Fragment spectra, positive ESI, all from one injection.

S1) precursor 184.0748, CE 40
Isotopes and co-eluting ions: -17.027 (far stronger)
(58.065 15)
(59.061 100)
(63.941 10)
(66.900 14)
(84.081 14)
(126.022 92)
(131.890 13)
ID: Ion formula C4H14N3O3S+; adduct and structure open. This ion alone may not settle the call. Observed at 513 s.
Annotated peaks: m/z 58.065 C3H8N+; m/z 59.061 C2H7N2+; m/z 126.022 C2H8NO3S+ (loss of C2H6N2)

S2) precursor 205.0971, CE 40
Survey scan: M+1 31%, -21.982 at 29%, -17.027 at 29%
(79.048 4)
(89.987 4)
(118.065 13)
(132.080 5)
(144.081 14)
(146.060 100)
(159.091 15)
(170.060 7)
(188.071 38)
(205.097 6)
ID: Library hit: Tryptophan; C11H12N2O2; [M+H]+; NC(Cc1c[nH]c2ccccc12)C(=O)O. Observed at 433 s.
Annotated peaks: m/z 118.065 C8H8N+ (loss of C3H5NO2); m/z 132.080 C9H10N+ (loss of C2H3NO2); m/z 144.081 C10H10N+ (loss of CH3NO2); m/z 146.060 C9H8NO+ (loss of C2H5NO); m/z 159.091 C10H11N2+ tryptophan immonium; m/z 170.060 C11H8NO+ (loss of H2O + NH3); m/z 188.071 C11H10NO2+ (loss of NH3); m/z 205.097 C11H13N2O2+ precursor

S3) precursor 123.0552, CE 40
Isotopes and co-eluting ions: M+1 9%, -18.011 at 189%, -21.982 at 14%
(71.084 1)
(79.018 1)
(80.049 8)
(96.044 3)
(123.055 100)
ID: Ion C6H7N2O+, likely [M+H]+ of C6H6N2O; structure open. Observed at 267 s.
Annotated peaks: m/z 79.018 C5H3O+ (loss of CH4N2); m/z 80.049 C5H6N+ (loss of HNCO); m/z 96.044 C5H6NO+ (loss of HCN); m/z 123.055 C6H7N2O+ precursor
Possible structures for C6H6N2O [M+H]+ (probability): Nicotinamide, NC(=O)c1cccnc1, p=0.48; Isonicotinamide, NC(=O)c1ccncc1, p=0.36; something else, p=0.16

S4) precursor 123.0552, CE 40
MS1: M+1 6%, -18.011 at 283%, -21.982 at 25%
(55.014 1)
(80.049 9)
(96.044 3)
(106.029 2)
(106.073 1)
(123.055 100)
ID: Nicotinamide, NC(=O)c1cccnc1; C6H6N2O, [M+H]+. No standard was run. Class: Pyridines and derivatives. Observed at 427 s.
Annotated peaks: m/z 80.049 C5H6N+ (loss of HNCO); m/z 96.044 C5H6NO+ (loss of HCN); m/z 106.029 C6H4NO+ (loss of NH3); m/z 123.055 C6H7N2O+ precursor
Possible structures for C6H6N2O [M+H]+ (probability): Nicotinamide, NC(=O)c1cccnc1, p=0.90; something else, p=0.10

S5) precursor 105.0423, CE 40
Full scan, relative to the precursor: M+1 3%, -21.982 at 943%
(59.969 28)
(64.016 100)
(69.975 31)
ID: Ion formula C4H6N2Na+; adduct and structure open. This ion alone may not settle the call. Observed at 358 s.
Annotated peaks: m/z 64.016 C2H3NNa+ (loss of C2H3N)

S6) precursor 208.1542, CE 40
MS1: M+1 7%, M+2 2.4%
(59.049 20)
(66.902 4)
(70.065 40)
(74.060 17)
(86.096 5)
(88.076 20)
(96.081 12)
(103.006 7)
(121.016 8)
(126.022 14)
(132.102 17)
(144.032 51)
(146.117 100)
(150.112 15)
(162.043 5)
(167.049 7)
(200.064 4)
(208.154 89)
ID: Ion formula C9H22NO4+; adduct and structure open. Observed at 329 s.
Annotated peaks: m/z 59.049 C3H7O+; m/z 70.065 C4H8N+; m/z 74.060 C3H8NO+; m/z 86.096 C5H12N+; m/z 88.076 C4H10NO+; m/z 96.081 C6H10N+; m/z 132.102 C6H14NO2+ (loss of C3H8O2); m/z 146.117 C7H16NO2+ (loss of C2H6O2); m/z 150.112 C6H16NO3+ (loss of C3H6O); m/z 208.154 C9H22NO4+ precursor
Possible structures for C9H22NO4 [M]+ (probability): tris(2-hydroxyethyl)-(2-hydroxypropyl)azanium, CC(O)C[N+](CCO)(CCO)CCO, p=0.19; something else, p=0.81

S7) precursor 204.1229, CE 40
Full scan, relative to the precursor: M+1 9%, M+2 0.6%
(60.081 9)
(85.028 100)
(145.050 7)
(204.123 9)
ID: Ion formula C9H18NO4+; adduct and structure open. Observed at 515 s.
Annotated peaks: m/z 60.081 C3H10N+; m/z 85.028 C4H5O2+; m/z 145.050 C6H9O4+ (loss of C3H9N); m/z 204.123 C9H18NO4+ precursor

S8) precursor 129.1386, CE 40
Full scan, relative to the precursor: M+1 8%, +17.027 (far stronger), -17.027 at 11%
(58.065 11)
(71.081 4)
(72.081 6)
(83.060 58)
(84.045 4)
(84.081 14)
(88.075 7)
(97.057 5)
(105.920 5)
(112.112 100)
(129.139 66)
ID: Ion C7H17N2+, likely [M+H]+ of C7H16N2; structure open. Observed at 455 s.
Annotated peaks: m/z 58.065 C3H8N+ (loss of C4H9N); m/z 72.081 C4H10N+ (loss of C3H7N); m/z 84.081 C5H10N+ (loss of C2H7N); m/z 112.112 C7H14N+ (loss of NH3); m/z 129.139 C7H17N2+ precursor
Possible structures for C7H16N2 [M+H]+ (probability): 3-pyrrolidin-1-ylpropan-1-amine, NCCCN1CCCC1, p=0.11; something else, p=0.89

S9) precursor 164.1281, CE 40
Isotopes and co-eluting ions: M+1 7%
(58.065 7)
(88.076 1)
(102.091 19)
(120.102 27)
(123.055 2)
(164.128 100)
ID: Ion formula C7H18NO3+; adduct and structure open. Observed at 531 s.
Annotated peaks: m/z 58.065 C3H8N+; m/z 88.076 C4H10NO+ (loss of C3H8O2); m/z 102.091 C5H12NO+ (loss of C2H6O2); m/z 120.102 C5H14NO2+ (loss of C2H4O); m/z 164.128 C7H18NO3+ precursor

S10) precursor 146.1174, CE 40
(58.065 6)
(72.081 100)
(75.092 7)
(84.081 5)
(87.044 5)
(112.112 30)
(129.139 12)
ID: Ion formula C7H16NO2+; adduct and structure open. Class: Carboxylic acids and derivatives. Observed at 387 s.
Annotated peaks: m/z 58.065 C3H8N+ (loss of C4H8O2); m/z 72.081 C4H10N+ (loss of C3H6O2); m/z 84.081 C5H10N+ (loss of C2H6O2); m/z 87.044 C4H7O2+ (loss of C3H9N)

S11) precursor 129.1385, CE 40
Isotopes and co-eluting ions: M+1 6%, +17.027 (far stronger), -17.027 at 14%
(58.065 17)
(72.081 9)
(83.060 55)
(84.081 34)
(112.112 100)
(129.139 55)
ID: Ion formula C7H17N2+; adduct and structure open. Class: Organonitrogen compounds. Possibly formed in the source. Observed at 381 s.
Annotated peaks: m/z 58.065 C3H8N+ (loss of C4H9N); m/z 72.081 C4H10N+ (loss of C3H7N); m/z 84.081 C5H10N+ (loss of C2H7N); m/z 112.112 C7H14N+ (loss of NH3); m/z 129.139 C7H17N2+ precursor

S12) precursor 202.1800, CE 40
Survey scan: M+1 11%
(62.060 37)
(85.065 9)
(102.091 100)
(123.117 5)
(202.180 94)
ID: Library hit: 4-Hydroxy-1-(2-hydroxyethyl)-2,2,6,6-tetramethylpiperidine; C11H23NO2; [M+H]+; CC1(C)CC(O)CC(C)(C)N1CCO. Observed at 352 s.
Annotated peaks: m/z 62.060 C2H8NO+; m/z 85.065 C5H9O+; m/z 102.091 C5H12NO+; m/z 123.117 C9H15+ (loss of C2H9NO2); m/z 202.180 C11H24NO2+ precursor

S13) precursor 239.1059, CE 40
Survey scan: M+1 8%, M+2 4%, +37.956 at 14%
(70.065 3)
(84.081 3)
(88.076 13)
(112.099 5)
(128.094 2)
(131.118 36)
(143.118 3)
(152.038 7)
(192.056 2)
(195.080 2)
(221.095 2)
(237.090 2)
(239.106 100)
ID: Neutral formula C8H18N2O4S ([M+H]+); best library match 4-(2-Hydroxyethyl)-1-piperazineethanesulfonic acid, SMILES O=S(=O)([O-])CCN1CC[NH+](CCO)CC1. Observed at 515 s.
Annotated peaks: m/z 70.065 C4H8N+; m/z 84.081 C5H10N+; m/z 88.076 C4H10NO+; m/z 131.118 C6H15N2O+; m/z 143.118 C7H15N2O+ (loss of CH4O3S); m/z 152.038 C4H10NO3S+ (loss of C4H9NO); m/z 195.080 C6H15N2O3S+ (loss of C2H4O); m/z 221.095 C8H17N2O3S+ (loss of H2O); m/z 239.106 C8H19N2O4S+ precursor

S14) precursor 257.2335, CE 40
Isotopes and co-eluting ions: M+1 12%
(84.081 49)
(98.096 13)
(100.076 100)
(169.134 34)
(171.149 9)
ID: Ion C13H29N4O+, likely [M+H]+ of C13H28N4O; structure open. Observed at 529 s.
Annotated peaks: m/z 84.081 C5H10N+; m/z 98.096 C6H12N+; m/z 100.076 C5H10NO+; m/z 169.134 C9H17N2O+ (loss of C4H12N2); m/z 171.149 C9H19N2O+ (loss of C4H10N2)

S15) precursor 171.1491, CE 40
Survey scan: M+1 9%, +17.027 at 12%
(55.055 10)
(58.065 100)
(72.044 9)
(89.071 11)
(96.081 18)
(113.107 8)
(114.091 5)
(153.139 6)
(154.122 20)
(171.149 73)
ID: Ion C9H19N2O+, likely [M+H]+ of C9H18N2O; structure open. Observed at 350 s.
Annotated peaks: m/z 55.055 C4H7+; m/z 58.065 C3H8N+; m/z 72.044 C3H6NO+ (loss of C6H13N); m/z 89.071 C3H9N2O+ (loss of C6H10); m/z 96.081 C6H10N+ (loss of C3H9NO); m/z 113.107 C6H13N2+ (loss of C3H6O); m/z 114.091 C6H12NO+ (loss of C3H7N); m/z 153.139 C9H17N2+ (loss of H2O); m/z 154.122 C9H16NO+ (loss of NH3); m/z 171.149 C9H19N2O+ precursor
Possible structures for C9H18N2O [M+H]+ (probability): CC1(C)CC(=NO)CC(C)(C)N1, p=0.38; something else, p=0.62

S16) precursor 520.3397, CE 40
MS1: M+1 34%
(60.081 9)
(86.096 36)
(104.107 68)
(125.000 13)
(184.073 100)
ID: [M+H]+ of LPC 18:2, C26H50NO7P (rule-based lipid annotation). Double-bond position and branching are not determined. Observed at 317 s.
Annotated peaks: m/z 60.081 C3H10N+; m/z 86.096 C5H12N+; m/z 104.107 C5H14NO+; m/z 125.000 C2H6O4P+; m/z 184.073 C5H15NO4P+

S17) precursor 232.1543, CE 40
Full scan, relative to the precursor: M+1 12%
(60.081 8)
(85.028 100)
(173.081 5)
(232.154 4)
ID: C11H22NO4, seen as [M]+: CAR 4:0. The spectrum gives chain length, not branching or attachment site. Observed at 431 s.
Annotated peaks: m/z 60.081 C3H10N+; m/z 85.028 C4H5O2+; m/z 173.081 C8H13O4+ (loss of C3H9N); m/z 232.154 C11H22NO4+ precursor

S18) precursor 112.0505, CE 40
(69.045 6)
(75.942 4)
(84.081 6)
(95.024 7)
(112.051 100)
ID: Ion C4H6N3O+, likely [M+H]+ of C4H5N3O; structure open. Observed at 467 s.
Annotated peaks: m/z 69.045 C3H5N2+ (loss of HNCO); m/z 95.024 C4H3N2O+ (loss of NH3); m/z 112.051 C4H6N3O+ precursor
Possible structures for C4H5N3O [M+H]+ (probability): Cytosine, N=c1ccnc(O)[nH]1, p=0.41; something else, p=0.59

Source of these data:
Organism or sample type: Homo sapiens
Acquired on: Thermo Q Exactive Plus Orbitrap
Clinical group: glioblastoma
Material: peripheral blood myeloid cells
Sample metadata: treatment: PBMC; chromatography: HILIC; Water''s Xbridge amide (100 x 3mm, 3.5 um)
Project: Title: Myeloid cell-derived creatine in the hypoxic niche promotes glioblastoma growth
